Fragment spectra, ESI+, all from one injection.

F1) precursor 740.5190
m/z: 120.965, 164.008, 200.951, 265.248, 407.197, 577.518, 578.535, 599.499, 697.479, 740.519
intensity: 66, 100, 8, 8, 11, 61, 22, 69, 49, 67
ann: -, C2H8NNaO4P+, -, -, -, -, -, C37H68NaO4+, C37H71NaO8P+ (C2H5N lost), C39H76NNaO8P+ precursor
-> Ion C39H76NNaO8P+, likely [M+Na]+ of C39H76NO8P; structure open. Class: Glycerophospholipids. Retention 8.8 min.

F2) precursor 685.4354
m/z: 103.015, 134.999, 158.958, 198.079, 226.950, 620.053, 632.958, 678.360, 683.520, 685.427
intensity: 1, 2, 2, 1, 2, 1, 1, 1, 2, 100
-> Unknown. Retention 12.1 min.

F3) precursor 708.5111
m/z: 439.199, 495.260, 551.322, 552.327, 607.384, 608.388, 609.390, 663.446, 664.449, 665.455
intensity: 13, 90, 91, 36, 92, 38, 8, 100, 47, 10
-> Unknown. Retention 11.9 min.

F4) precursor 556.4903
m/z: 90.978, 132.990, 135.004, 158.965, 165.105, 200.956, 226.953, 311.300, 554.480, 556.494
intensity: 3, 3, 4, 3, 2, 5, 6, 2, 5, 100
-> No confident match or formula. Retention 10.4 min.

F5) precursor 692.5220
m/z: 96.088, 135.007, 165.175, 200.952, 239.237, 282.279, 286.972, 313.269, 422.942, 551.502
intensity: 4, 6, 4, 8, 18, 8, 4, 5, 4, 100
ann: -, -, -, -, C16H31O+, C18H36NO+, -, -, -, C35H67O4+
-> phosphatidylethanolamine; PE 32:0; C37H74NO8P; [M+H]+. Retention 8.7 min.

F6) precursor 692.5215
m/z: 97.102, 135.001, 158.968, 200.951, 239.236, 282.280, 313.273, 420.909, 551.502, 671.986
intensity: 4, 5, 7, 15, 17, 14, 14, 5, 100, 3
ann: -, -, CH4O7P+, -, C16H31O+, C18H36NO+, C19H37O3+, -, C35H67O4+, -
-> phosphatidylethanolamine; PE 32:0; C37H74NO8P; [M+H]+. Retention 8.7 min.

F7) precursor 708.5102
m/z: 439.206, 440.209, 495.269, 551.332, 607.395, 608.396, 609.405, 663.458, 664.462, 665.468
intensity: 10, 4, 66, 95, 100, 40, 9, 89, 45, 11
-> Unknown. Retention 11.8 min.

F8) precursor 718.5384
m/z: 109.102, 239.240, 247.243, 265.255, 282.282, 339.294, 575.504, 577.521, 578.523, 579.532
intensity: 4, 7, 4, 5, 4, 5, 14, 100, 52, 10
ann: -, -, -, -, -, -, C37H67O4+, -, -, C37H71O4+
-> PE 34:1, C39H76NO8P, [M+H]+; phosphatidylethanolamine by its class-specific fragments. Retention 13.0 min.

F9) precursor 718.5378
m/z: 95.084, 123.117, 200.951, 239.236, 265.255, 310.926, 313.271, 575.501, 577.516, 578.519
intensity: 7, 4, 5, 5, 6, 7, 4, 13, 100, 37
ann: C7H11+, -, -, C16H31O+, -, -, -, C37H67O4+, C37H69O4+, -
-> Level 3: PE 34:1 | C39H76NO8P | [M+H]+. Retention 9.8 min.

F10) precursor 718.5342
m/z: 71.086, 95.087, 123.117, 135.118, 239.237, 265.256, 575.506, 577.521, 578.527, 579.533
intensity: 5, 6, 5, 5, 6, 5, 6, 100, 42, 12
ann: C5H11+, -, C9H15+, -, C16H31O+, -, -, -, -, -
-> [M+H]+ of PE 34:1, C39H76NO8P (rule-based lipid annotation). Retention 13.0 min.

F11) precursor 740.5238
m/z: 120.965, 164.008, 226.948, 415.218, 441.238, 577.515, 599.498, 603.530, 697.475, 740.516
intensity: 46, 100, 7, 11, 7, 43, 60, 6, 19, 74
ann: -, C2H8NNaO4P+, -, -, C21H39NaO6P+, C35H70NaO4+, C37H68NaO4+, C37H72NaO4+, C37H71NaO8P+ (C2H5N lost), C39H76NNaO8P+ precursor
-> Ion C39H76NNaO8P+, likely [M+Na]+ of C39H76NO8P; structure open. Class: Glycerophospholipids. Retention 8.7 min.

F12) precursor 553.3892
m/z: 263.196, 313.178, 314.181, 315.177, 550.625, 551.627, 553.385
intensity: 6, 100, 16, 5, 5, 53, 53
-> Unknown. Retention 10.7 min.

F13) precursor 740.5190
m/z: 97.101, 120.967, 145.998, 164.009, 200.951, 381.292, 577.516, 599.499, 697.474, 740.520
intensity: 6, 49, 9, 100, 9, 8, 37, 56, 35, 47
ann: C7H13+, -, C2H6NNaO3P+, C2H8NNaO4P+, -, -, -, C37H68NaO4+, C37H71NaO8P+ (C2H5N lost), -
-> Ion C39H76NNaO8P+, likely [M+Na]+ of C39H76NO8P; structure open. Class: Glycerophospholipids. Retention 9.2 min.

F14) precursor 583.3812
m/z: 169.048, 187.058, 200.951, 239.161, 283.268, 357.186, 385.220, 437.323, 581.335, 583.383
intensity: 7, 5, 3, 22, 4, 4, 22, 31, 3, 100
ann: C6H10NaO4+, -, -, C12H24NaO3+, -, -, -, C24H46NaO5+, -, C30H56NaO9+ precursor
-> Ion C30H56NaO9+, likely [M+Na]+ of C30H56O9; structure open. Retention 8.8 min.
Possible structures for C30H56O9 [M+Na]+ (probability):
  CCCCCCCCCC(CC(=O)O)OC(=O)CC(CCCCCCCCC)OC1OC(C)C(O)C(O)C1O: 0.50
  none of these: 0.50

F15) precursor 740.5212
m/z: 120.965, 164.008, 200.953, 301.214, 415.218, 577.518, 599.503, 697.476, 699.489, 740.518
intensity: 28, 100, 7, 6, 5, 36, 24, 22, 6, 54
ann: -, C2H8NNaO4P+, -, C18H30NaO2+, -, C37H69O4+, -, C37H71NaO8P+ (C2H5N lost), C37H73NaO8P+ (C2H3N lost), C39H76NNaO8P+ precursor
-> Ion C39H76NNaO8P+, likely [M+Na]+ of C39H76NO8P; structure open. Class: Glycerophospholipids. Retention 8.9 min.

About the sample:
Organism: Pseudomonas aeruginosa
Mass spectrometer: impact HD
Preparation in this study: Cultures in SCFM2 at 37 C for 48 h, extracted with ethyl acetate/methanol, dried, resuspended in methanol. Kinetex C18 UPLC, water-acetonitrile gradient with formic acid, Bruker Maxis II qTOF, positive ion data-dependent MS/MS.
Study design: Seven Pseudomonas aeruginosa strains (two lab strains and five cystic fibrosis clinical isolates) were grown in an artificial sputum medium (dialyzed mucin SCFM2) for 48 h. Extracts were profiled by LC-MS/MS to compare secondary metabolite production between strains.
Run details: material: culture in artificial sputum medium; medium: dialyzed mucin SCFM2 artificial sputum medium; strain: SH3A (clinical isolate); time: 48 h
Study: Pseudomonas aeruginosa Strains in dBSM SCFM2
Tags: strains
